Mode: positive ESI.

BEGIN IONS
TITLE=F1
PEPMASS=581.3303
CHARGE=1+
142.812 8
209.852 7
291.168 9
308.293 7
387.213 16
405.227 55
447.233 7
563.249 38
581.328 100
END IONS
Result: Not annotated. Elutes at 355 s.

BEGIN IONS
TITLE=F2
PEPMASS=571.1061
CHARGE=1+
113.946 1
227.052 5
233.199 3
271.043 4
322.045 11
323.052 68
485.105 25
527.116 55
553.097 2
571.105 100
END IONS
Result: Ion C25H24NaO14+, likely [M+Na]+ of C25H24O14; structure open. Elutes at 361 s.
Peak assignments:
- 227.052 = C8H12NaO6+
- 271.043 = C9H12NaO8+
- 322.045 = C16H11NaO6+•
- 323.052 = C16H12NaO6+
- 485.105 = C22H22NaO11+
- 527.116 = C24H24NaO12+
- 571.105 = C25H24NaO14+ precursor

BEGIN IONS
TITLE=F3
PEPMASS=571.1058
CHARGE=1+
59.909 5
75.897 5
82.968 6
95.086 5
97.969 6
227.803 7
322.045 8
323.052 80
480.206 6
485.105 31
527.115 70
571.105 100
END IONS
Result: Ion C25H24NaO14+, likely [M+Na]+ of C25H24O14; structure open. Elutes at 362 s.
Peak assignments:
- 95.086 = C7H11+
- 323.052 = C16H12NaO6+
- 485.105 = C22H22NaO11+
- 527.115 = C24H24NaO12+
- 571.105 = C25H24NaO14+ precursor

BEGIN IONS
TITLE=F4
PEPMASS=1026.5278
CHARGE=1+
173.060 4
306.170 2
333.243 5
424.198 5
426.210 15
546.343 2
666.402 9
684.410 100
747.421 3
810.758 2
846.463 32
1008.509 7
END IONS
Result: Unassigned. Elutes at 372 s.

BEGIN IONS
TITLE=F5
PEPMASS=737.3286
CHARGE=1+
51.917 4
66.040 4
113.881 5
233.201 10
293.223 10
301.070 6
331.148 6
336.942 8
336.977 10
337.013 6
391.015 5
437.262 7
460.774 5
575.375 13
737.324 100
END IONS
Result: No annotation. Elutes at 373 s.

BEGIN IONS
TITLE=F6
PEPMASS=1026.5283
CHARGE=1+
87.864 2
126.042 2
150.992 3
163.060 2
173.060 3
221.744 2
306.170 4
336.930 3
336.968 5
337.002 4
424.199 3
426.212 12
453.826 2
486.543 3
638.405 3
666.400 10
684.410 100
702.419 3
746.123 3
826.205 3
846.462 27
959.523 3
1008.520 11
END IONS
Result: No annotation. Elutes at 373 s.

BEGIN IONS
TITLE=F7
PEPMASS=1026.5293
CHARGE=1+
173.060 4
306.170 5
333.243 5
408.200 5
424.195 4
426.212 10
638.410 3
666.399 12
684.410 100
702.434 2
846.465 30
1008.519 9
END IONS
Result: Unassigned. Elutes at 374 s.

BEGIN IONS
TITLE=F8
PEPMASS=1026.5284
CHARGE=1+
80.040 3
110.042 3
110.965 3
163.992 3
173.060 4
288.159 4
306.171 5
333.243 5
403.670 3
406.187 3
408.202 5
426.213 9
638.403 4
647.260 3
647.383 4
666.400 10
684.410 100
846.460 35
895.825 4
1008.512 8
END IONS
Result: No confident match or formula. Elutes at 375 s.

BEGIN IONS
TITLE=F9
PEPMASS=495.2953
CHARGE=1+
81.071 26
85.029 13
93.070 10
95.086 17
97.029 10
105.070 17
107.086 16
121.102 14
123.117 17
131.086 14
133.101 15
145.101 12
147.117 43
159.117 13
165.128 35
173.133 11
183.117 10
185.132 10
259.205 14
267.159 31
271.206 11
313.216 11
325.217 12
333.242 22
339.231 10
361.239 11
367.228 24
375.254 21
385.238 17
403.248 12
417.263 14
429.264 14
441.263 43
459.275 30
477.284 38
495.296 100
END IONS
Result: Tentative composition C27H43O8+. Elutes at 383 s.
Peak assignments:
- 81.071 = C6H9+
- 85.029 = C4H5O2+
- 93.070 = C7H9+
- 95.086 = C7H11+
- 97.029 = C5H5O2+
- 105.070 = C8H9+
- 107.086 = C8H11+
- 121.102 = C9H13+
- 123.117 = C9H15+
- 131.086 = C10H11+
- 133.101 = C10H13+
- 145.101 = C11H13+
- 147.117 = C11H15+
- 159.117 = C12H15+
- 165.128 = C11H17O+
- 173.133 = C13H17+
- 183.117 = C14H15+
- 185.132 = C14H17+
- 259.205 = C18H27O+
- 267.159 = C15H23O4+
- 271.206 = C19H27O+
- 313.216 = C21H29O2+
- 333.242 = C21H33O3+
- 361.239 = C22H33O4+
- 367.228 = C24H31O3+
- 375.254 = C23H35O4+
- 385.238 = C24H33O4+
- 403.248 = C24H35O5+
- 417.263 = C25H37O5+
- 429.264 = C26H37O5+
- 441.263 = C27H37O5+
- 459.275 = C27H39O6+
- 477.284 = C27H41O7+
- 495.296 = C27H43O8+ precursor

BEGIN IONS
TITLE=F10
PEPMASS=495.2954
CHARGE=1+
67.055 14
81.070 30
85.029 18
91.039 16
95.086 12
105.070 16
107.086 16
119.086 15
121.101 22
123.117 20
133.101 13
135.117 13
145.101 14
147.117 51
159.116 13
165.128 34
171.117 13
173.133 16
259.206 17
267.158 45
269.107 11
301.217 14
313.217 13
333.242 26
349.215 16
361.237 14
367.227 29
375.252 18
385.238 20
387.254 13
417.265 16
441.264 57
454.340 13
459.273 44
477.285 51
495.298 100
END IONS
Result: Tentative composition C27H43O8+. Elutes at 384 s.
Peak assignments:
- 67.055 = C5H7+
- 81.070 = C6H9+
- 85.029 = C4H5O2+
- 91.039 = C3H7O3+
- 95.086 = C7H11+
- 105.070 = C8H9+
- 107.086 = C8H11+
- 119.086 = C9H11+
- 121.101 = C9H13+
- 123.117 = C9H15+
- 133.101 = C10H13+
- 135.117 = C10H15+
- 145.101 = C11H13+
- 147.117 = C11H15+
- 159.116 = C12H15+
- 165.128 = C11H17O+
- 171.117 = C13H15+
- 173.133 = C13H17+
- 259.206 = C18H27O+
- 301.217 = C20H29O2+
- 313.217 = C21H29O2+
- 333.242 = C21H33O3+
- 349.215 = C24H29O2+
- 361.237 = C22H33O4+
- 367.227 = C24H31O3+
- 385.238 = C24H33O4+
- 387.254 = C24H35O4+
- 417.265 = C25H37O5+
- 441.264 = C27H37O5+
- 459.273 = C27H39O6+
- 477.285 = C27H41O7+
- 495.298 = C27H43O8+ precursor

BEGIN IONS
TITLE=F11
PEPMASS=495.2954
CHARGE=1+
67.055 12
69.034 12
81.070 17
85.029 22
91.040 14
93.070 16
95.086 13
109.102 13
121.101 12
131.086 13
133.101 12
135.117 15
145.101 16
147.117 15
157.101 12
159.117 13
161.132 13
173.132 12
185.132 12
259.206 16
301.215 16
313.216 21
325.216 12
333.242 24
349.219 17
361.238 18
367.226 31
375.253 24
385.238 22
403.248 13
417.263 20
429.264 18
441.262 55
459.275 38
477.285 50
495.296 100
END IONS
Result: Tentative composition C27H43O8+. Elutes at 386 s.
Peak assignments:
- 67.055 = C5H7+
- 69.034 = C4H5O+
- 81.070 = C6H9+
- 85.029 = C4H5O2+
- 91.040 = C3H7O3+
- 93.070 = C7H9+
- 95.086 = C7H11+
- 109.102 = C8H13+
- 121.101 = C9H13+
- 131.086 = C10H11+
- 133.101 = C10H13+
- 135.117 = C10H15+
- 145.101 = C11H13+
- 147.117 = C11H15+
- 157.101 = C12H13+
- 159.117 = C12H15+
- 161.132 = C12H17+
- 173.132 = C13H17+
- 185.132 = C14H17+
- 259.206 = C18H27O+
- 313.216 = C21H29O2+
- 333.242 = C21H33O3+
- 361.238 = C22H33O4+
- 367.226 = C24H31O3+
- 375.253 = C23H35O4+
- 385.238 = C24H33O4+
- 403.248 = C24H35O5+
- 417.263 = C25H37O5+
- 429.264 = C26H37O5+
- 441.262 = C27H37O5+
- 459.275 = C27H39O6+
- 477.285 = C27H41O7+
- 495.296 = C27H43O8+ precursor

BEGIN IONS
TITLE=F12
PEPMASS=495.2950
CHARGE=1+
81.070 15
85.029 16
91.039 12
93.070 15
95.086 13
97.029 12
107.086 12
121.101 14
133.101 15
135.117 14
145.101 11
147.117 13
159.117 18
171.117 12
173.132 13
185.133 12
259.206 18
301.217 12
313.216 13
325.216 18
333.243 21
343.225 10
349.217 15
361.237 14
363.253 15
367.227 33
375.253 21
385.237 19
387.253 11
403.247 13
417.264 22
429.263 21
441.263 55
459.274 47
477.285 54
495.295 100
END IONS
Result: Tentative composition C27H43O8+. Elutes at 387 s.
Peak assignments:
- 81.070 = C6H9+
- 85.029 = C4H5O2+
- 91.039 = C3H7O3+
- 93.070 = C7H9+
- 95.086 = C7H11+
- 97.029 = C5H5O2+
- 107.086 = C8H11+
- 121.101 = C9H13+
- 133.101 = C10H13+
- 135.117 = C10H15+
- 145.101 = C11H13+
- 147.117 = C11H15+
- 159.117 = C12H15+
- 171.117 = C13H15+
- 173.132 = C13H17+
- 185.133 = C14H17+
- 259.206 = C18H27O+
- 301.217 = C20H29O2+
- 313.216 = C21H29O2+
- 333.243 = C21H33O3+
- 349.217 = C24H29O2+
- 361.237 = C22H33O4+
- 363.253 = C22H35O4+
- 367.227 = C24H31O3+
- 375.253 = C23H35O4+
- 385.237 = C24H33O4+
- 387.253 = C24H35O4+
- 403.247 = C24H35O5+
- 417.264 = C25H37O5+
- 429.263 = C26H37O5+
- 441.263 = C27H37O5+
- 459.274 = C27H39O6+
- 477.285 = C27H41O7+
- 495.295 = C27H43O8+ precursor

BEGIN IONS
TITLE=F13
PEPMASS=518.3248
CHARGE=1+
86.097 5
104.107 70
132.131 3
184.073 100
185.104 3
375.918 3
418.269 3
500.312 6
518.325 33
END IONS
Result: [M+H]+ of LPC 18:3, C26H48NO7P (rule-based lipid annotation). Double-bond position and branching are not determined. Elutes at 414 s.
Peak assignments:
- 86.097 = C5H12N+
- 104.107 = C5H14NO+
- 184.073 = C5H15NO4P+
- 518.325 = C26H49NO7P+ precursor

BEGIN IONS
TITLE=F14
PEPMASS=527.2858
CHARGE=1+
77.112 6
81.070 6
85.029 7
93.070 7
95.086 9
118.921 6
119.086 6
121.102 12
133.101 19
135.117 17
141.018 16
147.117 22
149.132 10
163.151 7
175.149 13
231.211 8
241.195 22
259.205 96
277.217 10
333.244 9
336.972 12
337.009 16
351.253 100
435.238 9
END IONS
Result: Ion formula C27H43O10+; adduct and structure open. Elutes at 415 s.
Peak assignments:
- 81.070 = C6H9+
- 85.029 = C4H5O2+
- 93.070 = C7H9+
- 95.086 = C7H11+
- 119.086 = C9H11+
- 121.102 = C9H13+
- 133.101 = C10H13+
- 135.117 = C10H15+
- 141.018 = C6H5O4+
- 147.117 = C11H15+
- 149.132 = C11H17+
- 175.149 = C13H19+
- 231.211 = C17H27+
- 241.195 = C18H25+
- 259.205 = C18H27O+
- 277.217 = C18H29O2+
- 333.244 = C21H33O3+
- 351.253 = C21H35O4+
- 435.238 = C24H35O7+

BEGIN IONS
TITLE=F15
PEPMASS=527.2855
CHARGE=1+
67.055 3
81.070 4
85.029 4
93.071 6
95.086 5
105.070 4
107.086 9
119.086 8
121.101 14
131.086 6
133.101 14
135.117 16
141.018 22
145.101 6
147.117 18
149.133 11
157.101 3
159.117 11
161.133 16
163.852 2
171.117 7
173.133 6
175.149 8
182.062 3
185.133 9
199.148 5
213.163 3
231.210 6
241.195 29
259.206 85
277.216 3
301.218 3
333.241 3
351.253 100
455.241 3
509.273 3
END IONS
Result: Ion formula C27H43O10+; adduct and structure open. Elutes at 416 s.
Peak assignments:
- 81.070 = C6H9+
- 93.071 = C7H9+
- 95.086 = C7H11+
- 107.086 = C8H11+
- 119.086 = C9H11+
- 121.101 = C9H13+
- 131.086 = C10H11+
- 133.101 = C10H13+
- 135.117 = C10H15+
- 141.018 = C6H5O4+
- 145.101 = C11H13+
- 147.117 = C11H15+
- 149.133 = C11H17+
- 159.117 = C12H15+
- 161.133 = C12H17+
- 171.117 = C13H15+
- 173.133 = C13H17+
- 175.149 = C13H19+
- 185.133 = C14H17+
- 199.148 = C15H19+
- 231.210 = C17H27+
- 241.195 = C18H25+
- 259.206 = C18H27O+
- 351.253 = C21H35O4+

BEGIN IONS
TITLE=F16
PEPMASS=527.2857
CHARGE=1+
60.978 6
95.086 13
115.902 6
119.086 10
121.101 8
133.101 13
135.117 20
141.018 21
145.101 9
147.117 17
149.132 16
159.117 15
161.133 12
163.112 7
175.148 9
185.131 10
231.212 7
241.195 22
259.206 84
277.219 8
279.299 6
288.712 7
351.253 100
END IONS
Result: Ion formula C27H43O10+; adduct and structure open. Elutes at 418 s.
Peak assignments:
- 95.086 = C7H11+
- 119.086 = C9H11+
- 121.101 = C9H13+
- 133.101 = C10H13+
- 135.117 = C10H15+
- 141.018 = C6H5O4+
- 145.101 = C11H13+
- 147.117 = C11H15+
- 149.132 = C11H17+
- 159.117 = C12H15+
- 161.133 = C12H17+
- 163.112 = C11H15O+
- 175.148 = C13H19+
- 241.195 = C18H25+
- 259.206 = C18H27O+
- 351.253 = C21H35O4+

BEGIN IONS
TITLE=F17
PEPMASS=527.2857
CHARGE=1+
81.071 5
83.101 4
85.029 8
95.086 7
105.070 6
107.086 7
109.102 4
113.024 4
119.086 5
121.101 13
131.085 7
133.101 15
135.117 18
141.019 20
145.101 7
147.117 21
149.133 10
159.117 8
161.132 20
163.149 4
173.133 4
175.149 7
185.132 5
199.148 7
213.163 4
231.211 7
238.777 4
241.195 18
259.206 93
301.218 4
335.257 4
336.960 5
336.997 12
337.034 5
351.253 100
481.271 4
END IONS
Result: Ion formula C27H43O10+; adduct and structure open. Elutes at 419 s.
Peak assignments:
- 81.071 = C6H9+
- 85.029 = C4H5O2+
- 95.086 = C7H11+
- 105.070 = C8H9+
- 107.086 = C8H11+
- 109.102 = C8H13+
- 119.086 = C9H11+
- 121.101 = C9H13+
- 131.085 = C10H11+
- 133.101 = C10H13+
- 135.117 = C10H15+
- 141.019 = C6H5O4+
- 145.101 = C11H13+
- 147.117 = C11H15+
- 149.133 = C11H17+
- 159.117 = C12H15+
- 161.132 = C12H17+
- 173.133 = C13H17+
- 175.149 = C13H19+
- 185.132 = C14H17+
- 199.148 = C15H19+
- 231.211 = C17H27+
- 241.195 = C18H25+
- 259.206 = C18H27O+
- 351.253 = C21H35O4+

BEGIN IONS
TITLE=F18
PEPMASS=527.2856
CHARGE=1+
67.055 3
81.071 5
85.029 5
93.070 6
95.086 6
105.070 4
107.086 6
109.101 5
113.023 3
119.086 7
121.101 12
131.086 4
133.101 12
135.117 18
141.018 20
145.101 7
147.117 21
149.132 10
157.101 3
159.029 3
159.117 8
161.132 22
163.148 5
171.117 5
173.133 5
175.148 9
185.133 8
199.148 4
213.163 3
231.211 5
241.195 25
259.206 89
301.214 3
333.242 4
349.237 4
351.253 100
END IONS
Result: Ion formula C27H43O10+; adduct and structure open. Elutes at 420 s.
Peak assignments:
- 81.071 = C6H9+
- 85.029 = C4H5O2+
- 93.070 = C7H9+
- 95.086 = C7H11+
- 105.070 = C8H9+
- 107.086 = C8H11+
- 109.101 = C8H13+
- 119.086 = C9H11+
- 121.101 = C9H13+
- 133.101 = C10H13+
- 135.117 = C10H15+
- 141.018 = C6H5O4+
- 145.101 = C11H13+
- 147.117 = C11H15+
- 149.132 = C11H17+
- 159.117 = C12H15+
- 161.132 = C12H17+
- 163.148 = C12H19+
- 171.117 = C13H15+
- 173.133 = C13H17+
- 175.148 = C13H19+
- 185.133 = C14H17+
- 199.148 = C15H19+
- 231.211 = C17H27+
- 241.195 = C18H25+
- 259.206 = C18H27O+
- 349.237 = C21H33O4+
- 351.253 = C21H35O4+

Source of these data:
Source: Baptisia
MS platform: Orbitrap Fusion
Setting: botanical garden, adult live plants
Study: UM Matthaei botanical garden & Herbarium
